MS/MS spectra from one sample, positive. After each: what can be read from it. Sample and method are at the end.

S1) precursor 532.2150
69.0695 [40],
75.0437 [35],
87.0798 [21],
97.0644 [190] C6H9O+,
115.0750 [999] C6H11O2+,
149.0230 [188] C8H5O3+,
207.0662 [11],
217.0849 [40],
235.0957 [200] C13H15O4+,
265.0720 [17],
281.1012 [52] C14H17O6+,
349.1638 [44] C19H25O6+,
383.1118 [99] C21H19O7+,
401.1218 [95] C21H21O8+,
441.1536 [68] C24H25O8+,
497.1786 [30]
Identity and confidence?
Best ion formula, uncertain: C27H34NO10+. Another ion of the same compound would help confirm this. RT 17.0 min.

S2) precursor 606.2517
69.0700 [84] C5H9+,
134.0814 [70],
144.0652 [138],
149.0231 [638] C8H5O3+,
167.0342 [74] C8H7O4+,
193.0506 [94],
199.0759 [66],
204.0869 [110] C8H14NO5+,
217.0860 [338] C13H13O3+,
235.0955 [440] C13H15O4+,
253.1064 [231] C13H17O5+,
269.0651 [338] C12H13O7+,
321.1691 [927] C18H25O5+,
337.1277 [829] C17H21O7+,
383.1118 [984] C21H19O7+,
401.1224 [999] C21H21O8+,
427.1396 [224],
469.1871 [308] C29H27NO5+•
Identity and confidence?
Ion formula C30H40NO12+; adduct and structure open. RT 17.0 min.

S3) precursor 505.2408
69.0696 [196] C5H9+,
87.0801 [37],
99.0075 [24],
117.0180 [25],
149.0231 [410] C8H5O3+,
167.0336 [267] C8H7O4+,
167.0699 [15],
185.0443 [64] C8H9O5+,
185.0804 [106] C9H13O4+,
199.0748 [11],
217.0855 [304] C13H13O3+,
235.0961 [509] C13H15O4+,
253.1066 [641] C13H17O5+,
303.1585 [100] C18H23O4+,
321.1690 [999] C18H25O5+,
407.2430 [34],
419.1691 [96] C22H27O8+,
505.2414 [52] C27H37O9+ (precursor)
What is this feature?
Best ion formula, uncertain: C27H37O9+. RT 17.1 min.

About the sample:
Source given for the study: environmental samples
Mass spectrometer: LTQ Orbitrap Elite
Preparation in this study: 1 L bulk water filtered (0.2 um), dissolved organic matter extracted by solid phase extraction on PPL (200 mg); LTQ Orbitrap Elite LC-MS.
Sample: extract: solid phase extraction, PPL 200 mg; material: bulk seawater dissolved organic matter
Title: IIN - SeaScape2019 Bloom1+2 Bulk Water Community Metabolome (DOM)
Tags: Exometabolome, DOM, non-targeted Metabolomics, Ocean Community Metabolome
